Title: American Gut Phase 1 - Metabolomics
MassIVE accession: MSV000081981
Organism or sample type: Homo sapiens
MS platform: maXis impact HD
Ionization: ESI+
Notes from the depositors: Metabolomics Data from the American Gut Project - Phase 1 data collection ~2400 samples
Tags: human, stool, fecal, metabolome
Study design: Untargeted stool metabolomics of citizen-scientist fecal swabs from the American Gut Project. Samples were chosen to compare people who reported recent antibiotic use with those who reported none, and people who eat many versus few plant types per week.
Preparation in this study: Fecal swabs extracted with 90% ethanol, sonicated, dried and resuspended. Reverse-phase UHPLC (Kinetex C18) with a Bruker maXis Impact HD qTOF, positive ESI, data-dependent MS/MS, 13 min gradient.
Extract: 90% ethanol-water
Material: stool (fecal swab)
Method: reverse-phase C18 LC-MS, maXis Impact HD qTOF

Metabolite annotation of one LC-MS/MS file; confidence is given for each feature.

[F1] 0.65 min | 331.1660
MAJOR (> 20 %) | 120.081 [C8H10N+], 166.086 [C9H12NO2+]
MODERATE (5–20 %) | 167.090
MINOR (≤ 5 %) | 121.084, 131.049, 149.059
Result: The ion is C18H23N2O4+. Likely class: Carboxylic acids and derivatives.

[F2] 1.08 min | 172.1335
MAJOR (> 20 %) | 137.096 [C9H13O+], 154.123 [C9H16NO+], 172.134 [precursor]
MINOR (≤ 5 %) | 95.086, 109.101, 119.086 [C9H11+], 136.113 [C9H14N+], 138.100, 155.108, 155.125
Result: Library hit: gabapentin; C9H17NO2; [M+H]+; C1(CN)(CC(=O)O)CCCCC1.

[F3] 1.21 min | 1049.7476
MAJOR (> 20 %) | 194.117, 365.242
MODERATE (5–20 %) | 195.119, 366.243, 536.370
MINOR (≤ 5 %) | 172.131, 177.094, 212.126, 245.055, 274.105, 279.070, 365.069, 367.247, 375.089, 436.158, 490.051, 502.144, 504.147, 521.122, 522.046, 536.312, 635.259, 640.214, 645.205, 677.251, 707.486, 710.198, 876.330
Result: No confident match or formula.

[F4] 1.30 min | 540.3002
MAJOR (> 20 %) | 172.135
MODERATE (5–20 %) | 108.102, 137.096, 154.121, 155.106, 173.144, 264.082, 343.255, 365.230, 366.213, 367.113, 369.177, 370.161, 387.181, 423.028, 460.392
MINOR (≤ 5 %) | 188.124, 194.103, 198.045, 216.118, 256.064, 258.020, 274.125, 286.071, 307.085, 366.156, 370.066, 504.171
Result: No annotation.

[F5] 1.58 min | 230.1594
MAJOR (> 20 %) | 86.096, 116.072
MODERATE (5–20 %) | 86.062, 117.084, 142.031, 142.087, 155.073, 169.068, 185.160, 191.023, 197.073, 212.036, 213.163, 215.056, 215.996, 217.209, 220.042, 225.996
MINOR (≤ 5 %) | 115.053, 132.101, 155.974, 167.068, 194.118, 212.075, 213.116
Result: Unassigned.

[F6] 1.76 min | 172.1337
MAJOR (> 20 %) | 137.096 [C9H13O+], 154.123 [C9H16NO+], 172.134 [precursor]
MODERATE (5–20 %) | 119.086 [C9H11+], 155.125
MINOR (≤ 5 %) | 95.086, 109.102, 138.100, 155.108 [C9H15O2+]
Result: [M+H]+ of gabapentin (C9H17NO2); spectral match. NCC1(CC(=O)O)CCCCC1

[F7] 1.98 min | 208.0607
MAJOR (> 20 %) | 162.056 [C9H8NO2+], 208.060 [precursor]
MODERATE (5–20 %) | 144.043, 163.058
MINOR (≤ 5 %) | 96.043, 116.049, 134.061, 190.080
Result: Ion C10H10NO4+, likely [M+H]+ of C10H9NO4; structure open.
Chance of each structure for C10H9NO4 [M+H]+: 2-(7-hydroxy-2-oxo-1,3-dihydroindol-3-yl)acetic acid, O=C(O)CC1C(=O)Nc2c(O)cccc21 0.14; 2-(6-hydroxy-2-oxo-1,3-dihydroindol-3-yl)acetic acid, O=C(O)CC1C(=O)Nc2cc(O)ccc21 0.05; 2-(5-hydroxy-2-oxo-1,3-dihydroindol-3-yl)acetic acid, O=C(O)CC1C(=O)Nc2ccc(O)cc21 (in silico) 0.03; none of these 0.78

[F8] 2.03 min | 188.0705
MAJOR (> 20 %) | 115.054 [C9H7+], 170.060 [C11H8NO+]
MODERATE (5–20 %) | 82.064, 86.096, 101.059, 111.085, 113.961, 116.050 [C8H6N+], 117.072, 123.081, 141.016, 142.063, 144.062, 145.928, 146.962, 147.117, 148.979, 152.061, 154.038, 155.050, 159.025, 159.965, 166.059, 170.011, 171.074, 171.890, 178.009, 181.939
Result: The ion is C11H10NO2+.

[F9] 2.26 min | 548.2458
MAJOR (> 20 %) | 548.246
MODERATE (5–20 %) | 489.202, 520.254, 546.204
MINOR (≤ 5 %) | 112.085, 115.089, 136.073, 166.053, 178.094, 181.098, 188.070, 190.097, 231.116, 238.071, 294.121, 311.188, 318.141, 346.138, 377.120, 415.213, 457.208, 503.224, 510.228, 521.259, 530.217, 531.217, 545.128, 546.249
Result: Unassigned.

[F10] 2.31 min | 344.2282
MAJOR (> 20 %) | 89.060 [C4H9O2+ from *CCOCCO], 133.086 [C6H13O3+ from *CCOCCOCCO], 327.202 [C14H31O8+]
MODERATE (5–20 %) | 177.112 [C8H17O4+ from *CCOCCOCCOCCO], 328.205, 344.228 [precursor]
MINOR (≤ 5 %) | 134.090, 221.138, 239.149, 283.175, 329.207
Result: heptaethylene glycol, OCCOCCOCCOCCOCCOCCOCCO; C14H30O8, [M+NH4]+. No standard was run. Likely class: Organooxygen compounds.
Chance of each structure for C14H30O8 [M+NH4]+: heptaethylene glycol, OCCOCCOCCOCCOCCOCCOCCO 0.97; none of these 0.03

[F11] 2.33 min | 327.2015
MAJOR (> 20 %) | 89.060 [C4H9O2+], 133.086 [C6H13O3+], 177.112 [C8H17O4+], 327.201 [precursor]
MODERATE (5–20 %) | 134.089, 221.138 [C10H21O5+], 239.149 [C10H23O6+], 283.174
MINOR (≤ 5 %) | 87.044, 90.063, 107.069, 178.116, 195.123
Result: The ion is C14H31O8+.

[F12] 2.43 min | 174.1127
MAJOR (> 20 %) | 86.097 [C5H12N+], 128.107 [C7H14NO+], 132.103 [C6H14NO2+], 174.112 [precursor]
MODERATE (5–20 %) | 129.110, 156.103 [C8H14NO2+]
MINOR (≤ 5 %) | 87.100, 133.105
Result: N-acetyl-l-leucine, C8H15NO3, [M+H]+, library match (level 2). SMILES CC(=O)NC(CC(C)C)C(=O)O A positional isomer or stereoisomer could give the same spectrum.

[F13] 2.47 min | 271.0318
MAJOR (> 20 %) | 156.012 [C6H6NO2S+ from *S(=O)(=O)c1ccc(N)cc1], 271.032 [precursor]
MODERATE (5–20 %) | 92.050 [C6H6N+ from *c1ccc(N)cc1], 108.045 [C6H6NO+], 116.028 [C3H6N3S+]
MINOR (≤ 5 %) | 157.015, 158.010 [C6H8NS2+]
Result: Neutral formula C9H10N4O2S2 ([M+H]+); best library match sulfamethizole, SMILES n1nc(C)sc1NS(=O)(=O)c1ccc(N)cc1. A positional isomer or stereoisomer could give the same spectrum.

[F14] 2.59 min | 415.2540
MAJOR (> 20 %) | 89.060 [C4H9O2+ from *CCOCCO], 133.086 [C6H13O3+ from *CCOCCOCCO], 177.112 [C8H17O4+ from *CCOCCOCCOCCO], 415.254 [precursor]
MODERATE (5–20 %) | 134.090, 221.139 [C10H21O5+ from *CCOCCOCCOCCOCCO], 327.201 [C14H31O8+ from *OCCOCCOCCOCCOCCOCCOCCO], 371.228 [C16H35O9+]
MINOR (≤ 5 %) | 87.044 [C4H7O2+], 90.064, 107.070 [C4H11O3+ from *OCCOCCO], 131.070 [C6H11O3+], 175.098 [C8H15O4+], 178.116, 239.149 [C10H23O6+ from *OCCOCCOCCOCCOCCO], 265.165 [C12H25O6+ from *CCOCCOCCOCCOCCOCCO], 283.175 [C12H27O7+ from *OCCOCCOCCOCCOCCOCCO], 309.190 [C14H29O7+ from *CCOCCOCCOCCOCCOCCOCCO]
Result: Level 2: Nonaethylene glycol | C18H38O10 | [M+H]+ | OCCOCCOCCOCCOCCOCCOCCOCCOCCO

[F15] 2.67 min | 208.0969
MAJOR (> 20 %) | 120.081 [C8H10N+ phenylalanine immonium], 162.092 [C10H12NO+], 166.087 [C9H12NO2+]
MODERATE (5–20 %) | 121.083, 148.077
MINOR (≤ 5 %) | 149.062, 167.090, 190.086 [C11H12NO2+], 208.096 [precursor]
Result: N-acetylphenylalanine, C11H13NO3, [M+H]+, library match (level 2). SMILES CC(=O)NC(Cc1ccccc1)C(=O)O

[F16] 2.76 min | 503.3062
MAJOR (> 20 %) | 89.060 [C4H9O2+ from *CCOCCO], 133.086 [C6H13O3+ from *CCOCCOCCO], 177.112 [C8H17O4+ from *CCOCCOCCOCCO], 503.307 [precursor]
MODERATE (5–20 %) | 87.044 [C4H7O2+], 131.070 [C6H11O3+], 134.090, 221.138 [C10H21O5+ from *CCOCCOCCOCCOCCO], 265.165 [C12H25O6+ from *CCOCCOCCOCCOCCOCCO], 459.280
MINOR (≤ 5 %) | 90.063, 107.071 [C4H11O3+ from *OCCOCCO], 175.097 [C8H15O4+], 178.115, 239.149 [C10H23O6+ from *OCCOCCOCCOCCOCCO], 283.174, 309.192, 327.203, 371.228, 415.253
Result: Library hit: undecaethylene glycol; C22H46O12; [M+H]+; OCCOCCOCCOCCOCCOCCOCCOCCOCCOCCOCCO. Isomers are not excluded.

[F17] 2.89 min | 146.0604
MAJOR (> 20 %) | 118.065 [C8H8N+], 146.060 [precursor]
MODERATE (5–20 %) | 117.057 [C8H7N+•], 119.069
MINOR (≤ 5 %) | 91.055 [C7H7+]
Result: The ion is C9H8NO+.

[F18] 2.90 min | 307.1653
MAJOR (> 20 %) | 136.076 [C8H10NO+], 138.091 [C8H12NO+], 164.071 [C9H10NO2+], 182.082 [C9H12NO3+], 307.166 [precursor]
MODERATE (5–20 %) | 124.074, 152.070 [C8H10NO2+], 165.073, 170.081 [C8H12NO3+], 289.155 [C16H21N2O3+]
MINOR (≤ 5 %) | 126.091, 139.095, 183.085, 290.153
Result: The ion is C16H23N2O4+.

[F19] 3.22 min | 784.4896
MAJOR (> 20 %) | 89.060 [C4H9O2+], 133.086 [C6H13O3+], 784.492 [precursor]
MODERATE (5–20 %) | 177.112 [C8H17O4+], 767.465 [C34H71O18+], 768.462 [C33H70NO18+]
MINOR (≤ 5 %) | 87.045 [C4H7O2+], 103.038 [C4H7O3+], 131.075, 131.085 [C10H11+], 134.091, 143.072, 149.097, 159.105, 175.096, 178.117, 195.102, 221.140, 227.124, 289.194, 309.197, 371.228, 393.165, 452.167, 769.479, 770.487, 781.448, 782.479
Result: The ion is C34H74NO18+.

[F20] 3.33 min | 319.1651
MAJOR (> 20 %) | 148.076 [C9H10NO+], 166.086 [C9H12NO2+], 194.081 [C10H12NO3+], 273.160 [C16H21N2O2+], 301.154 [C17H21N2O3+], 319.167 [precursor]
MODERATE (5–20 %) | 134.060 [C8H8NO+], 149.080, 167.090, 176.072 [C10H10NO2+], 195.084, 231.151, 259.144 [C15H19N2O2+], 274.166, 291.169, 301.082, 302.159
MINOR (≤ 5 %) | 106.030, 118.066, 124.041, 132.080, 135.066, 136.077, 177.075, 283.142, 292.179
Result: Ion C17H23N2O4+, likely [M+H]+ of C17H22N2O4; structure open.

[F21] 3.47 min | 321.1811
MAJOR (> 20 %) | 108.081 [C7H10N+], 126.092 [C7H12NO+], 136.076 [C8H10NO+], 150.092 [C9H12NO+], 168.102 [C9H14NO2+], 178.086 [C10H12NO2+], 196.097 [C10H14NO3+], 275.175, 293.186 [C16H25N2O3+], 303.171 [C17H23N2O3+], 321.181 [precursor]
MODERATE (5–20 %) | 83.086 [C6H11+], 151.095, 169.105, 179.092, 197.101, 233.164 [C14H21N2O+], 261.159 [C15H21N2O2+], 276.180, 294.188, 304.174
MINOR (≤ 5 %) | 127.094, 134.098, 137.081, 215.125, 285.162, 319.182
Result: The ion is C17H25N2O4+.

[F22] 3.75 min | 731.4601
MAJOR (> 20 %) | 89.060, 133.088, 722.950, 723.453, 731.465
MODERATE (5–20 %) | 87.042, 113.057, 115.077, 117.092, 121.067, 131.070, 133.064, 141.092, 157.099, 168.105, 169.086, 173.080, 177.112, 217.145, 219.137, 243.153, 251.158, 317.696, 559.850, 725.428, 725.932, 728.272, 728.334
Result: Not annotated.
